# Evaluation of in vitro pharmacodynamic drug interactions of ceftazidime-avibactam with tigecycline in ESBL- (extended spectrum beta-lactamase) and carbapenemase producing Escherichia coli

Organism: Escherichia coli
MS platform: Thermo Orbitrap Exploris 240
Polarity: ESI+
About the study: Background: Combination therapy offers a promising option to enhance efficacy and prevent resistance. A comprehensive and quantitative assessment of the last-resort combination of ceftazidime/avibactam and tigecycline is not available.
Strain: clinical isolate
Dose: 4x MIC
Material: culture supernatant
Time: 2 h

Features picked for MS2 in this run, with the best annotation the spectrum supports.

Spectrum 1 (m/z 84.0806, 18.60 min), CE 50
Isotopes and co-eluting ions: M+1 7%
> 50 %: 84.0806 [precursor]
15–50 %: 56.0493 [C3H6N+]
≤ 15 %: 41.0382 [C3H5+]
-> The ion is C5H10N+. Estimated probability 0.99.
Ranked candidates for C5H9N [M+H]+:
  1-Piperideine, C1=NCCCC1 0.05
  Pentanenitrile, CCCCC#N 0.05
  none of these 0.90

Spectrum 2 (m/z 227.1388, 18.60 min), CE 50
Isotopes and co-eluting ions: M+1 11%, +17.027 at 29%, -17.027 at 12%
> 50 %: 70.0652 [C4H8N+] / 82.0653 [C5H8N+] / 153.1392 [C9H17N2+] / 181.1340 [C10H17N2O+] / 210.1328
15–50 %: 86.0965 [C5H12N+] / 195.8811 / 202.0011
-> Likely formula C11H18N2O3 ([M+H]+, ion C11H19N2O3+). Estimated probability 0.91.

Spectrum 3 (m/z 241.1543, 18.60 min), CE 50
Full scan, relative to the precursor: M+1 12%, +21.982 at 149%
> 50 %: 70.0651 [C4H8N+] / 72.0807 [C4H10N+] / 82.0649 [C5H8N+] / 86.0964 [C5H12N+]
-> The ion is C12H21N2O3+. Estimated probability 1.00.

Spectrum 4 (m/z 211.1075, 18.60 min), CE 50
> 50 %: 70.0650 [C4H8N+] / 98.0602 [C5H8NO+]
15–50 %: 72.0807 [C4H10N+] / 86.0964 [C5H12N+] / 202.1518
-> The ion is C10H15N2O3+. Estimated probability 0.99.

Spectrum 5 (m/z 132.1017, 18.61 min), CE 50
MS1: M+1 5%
> 50 %: 86.0964 [C5H12N+]
≤ 15 %: 44.0494 [C2H6N+] / 57.0334 / 58.0288 / 69.0699 [C5H9+] / 86.0602 / 132.1017 [precursor]
-> Formula C6H13NO2, ion [M+H]+. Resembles Leucine (CC(C)CC(N)C(=O)O) but not peak for peak; possibly an isomer. Could also be Norleucine (CCCCC(N)C(=O)O).

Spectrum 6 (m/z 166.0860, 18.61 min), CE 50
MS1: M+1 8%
> 50 %: 120.0807 [C8H10N+]
15–50 %: 103.0541 [C8H7+]
≤ 15 %: 107.0491 [C7H7O+]
-> Putatively Phenylalanine (C9H11NO2, [M+H]+): NC(Cc1ccccc1)C(=O)O

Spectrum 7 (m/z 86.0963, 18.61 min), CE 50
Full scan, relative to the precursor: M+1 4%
> 50 %: 86.0963 [precursor]
15–50 %: 44.0494 [C2H6N+]
≤ 15 %: 41.0385 [C3H5+] / 42.0337 [C2H4N+] / 43.0542 [C3H7+] / 57.0573 / 58.0649 [C3H8N+] / 69.0333 / 69.0697 [C5H9+]
-> The ion is C5H12N+. Possibly formed in the source. Estimated probability 1.00.

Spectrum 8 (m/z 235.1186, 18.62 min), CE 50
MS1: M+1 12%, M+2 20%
> 50 %: 110.0712 [C5H8N3+ histidine immonium] / 235.1187 [precursor]
15–50 %: 70.0652 [C4H8N+ pyrrolinium (proline/pyrrolidine immonium)] / 82.0524
≤ 15 %: 163.0085
-> [M+H]+ of C11H14N4O2: Cyclo(his-pro), O=C1C(Cc2cnc[nH]2)N=C(O)C2CCCN12. Class: Carboxylic acids and derivatives. Estimated probability 0.96.
Ranked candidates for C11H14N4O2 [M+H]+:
  Cyclo(his-pro), O=C1C(Cc2cnc[nH]2)N=C(O)C2CCCN12 0.96
  none of these 0.04

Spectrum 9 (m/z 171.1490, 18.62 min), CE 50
> 50 %: 46.0653 [C2H8N+] / 89.0711 [C3H9N2O+]
15–50 %: 72.0446 [C3H6NO+] / 146.1468
-> Likely formula C9H18N2O ([M+H]+, ion C9H19N2O+). Estimated probability 0.91.
Ranked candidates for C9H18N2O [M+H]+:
  1-Cyclohexyl-3-ethylurea, CCNC(=O)NC1CCCCC1 0.11
  3-Cyclohexyl-1,1-dimethylurea, CN(C)C(=O)NC1CCCCC1 0.06
  none of these 0.83

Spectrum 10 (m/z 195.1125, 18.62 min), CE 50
> 50 %: 70.0650 [C4H8N+] / 98.0602 [C5H8NO+] / 195.1137 [precursor]
15–50 %: 63.0496
-> The ion is C10H15N2O2+. Estimated probability 0.99.

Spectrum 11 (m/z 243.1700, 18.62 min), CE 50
> 50 %: 84.0807 [C5H10N+] / 98.0965 [C6H12N+]
15–50 %: 70.0651 [C4H8N+] / 70.9692 / 73.0944 / 84.0444 [C4H6NO+] / 86.0960 [C5H12N+] / 98.0601 [C5H8NO+] / 226.1612
≤ 15 %: 96.9824 / 238.2125
-> The ion is C12H23N2O3+. Estimated probability 0.96.

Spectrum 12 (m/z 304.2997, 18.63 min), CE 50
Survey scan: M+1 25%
> 50 %: 91.0542 [C7H7+]
15–50 %: 58.0650 [C3H8N+] / 212.2373 [C14H30N+] / 304.2995 [precursor]
-> The ion is C21H38N+. Class: Benzene and substituted derivatives. Estimated probability 1.00.

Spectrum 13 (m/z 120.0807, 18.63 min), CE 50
> 50 %: 120.0807 [precursor]
15–50 %: 56.0494 [C3H6N+] / 74.0600 / 103.0541 [C8H7+]
≤ 15 %: 57.0334 / 77.0386 [C6H5+] / 84.0444 / 91.0541 [C7H7+] / 93.0698 [C7H9+] / 102.0475 / 102.0550
-> The ion is C8H10N+. Possibly formed in the source. Estimated probability 1.00.

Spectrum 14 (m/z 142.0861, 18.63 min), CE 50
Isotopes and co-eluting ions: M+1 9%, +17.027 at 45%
> 50 %: 70.0650 [C4H8N+] / 142.0860 [precursor]
15–50 %: 96.0810 [C6H10N+]
≤ 15 %: 94.9502 / 114.0917 [C6H12NO+]
-> The ion is C7H12NO2+. Estimated probability 1.00.
Ranked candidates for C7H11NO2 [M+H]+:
  CC1OC(=O)C2CCCN12 0.18
  none of these 0.82

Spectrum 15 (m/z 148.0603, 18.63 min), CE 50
> 50 %: 84.0442 [C4H6NO+]
15–50 %: 57.0337 [C3H5O+] / 85.0841 / 102.0549 [C4H8NO2+]
-> Likely formula C5H9NO4 ([M+H]+, ion C5H10NO4+). Estimated probability 0.91.
Ranked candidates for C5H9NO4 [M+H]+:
  glutamic acid, NC(CCC(=O)O)C(=O)O 0.48
  4-Hydroxyglutamate semialdehyde, NC(CC(O)C=O)C(=O)O 0.04
  none of these 0.48

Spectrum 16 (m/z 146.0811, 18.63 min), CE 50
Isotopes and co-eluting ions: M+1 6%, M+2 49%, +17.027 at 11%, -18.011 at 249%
> 50 %: 56.0495 [C3H6N+] / 56.0699 / 83.0484 [C5H7O+] / 100.0214 / 100.0753 [C5H10NO+] / 146.0813 [precursor]
-> Likely formula C6H11NO3 ([M+H]+, ion C6H12NO3+). Estimated probability 0.91.
Ranked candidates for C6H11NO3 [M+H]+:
  2-amino-6-hydroxyhex-3-enoic acid, NC(C=CCCO)C(=O)O 0.26
  Allysine, NC(CCCC=O)C(=O)O 0.06
  N-(2-Carboxymethyl)-morpholine, O=C(O)CN1CCOCC1 0.05
  none of these 0.63

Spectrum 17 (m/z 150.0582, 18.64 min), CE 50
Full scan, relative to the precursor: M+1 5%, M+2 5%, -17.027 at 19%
> 50 %: 56.0494 [C3H6N+] / 61.0106 [C2H5S+]
15–50 %: 104.0529 [C4H10NS+] / 133.0315 [C5H9O2S+]
≤ 15 %: 44.9792 [CHS+] / 74.0236 / 77.0637 / 87.0266 [C4H7S+] / 102.0551 [C4H8NO2+]
-> [M+H]+ of Methionine (C5H11NO2S); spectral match. CSCCC(N)C(=O)O

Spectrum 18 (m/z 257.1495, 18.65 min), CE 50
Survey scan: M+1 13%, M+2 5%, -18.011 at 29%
> 50 %: 98.0602 [C5H8NO+] / 98.0963 [C6H12N+]
15–50 %: 70.0652 [C4H8N+]
≤ 15 %: 66.8868
-> The ion is C12H21N2O4+. Estimated probability 0.90.
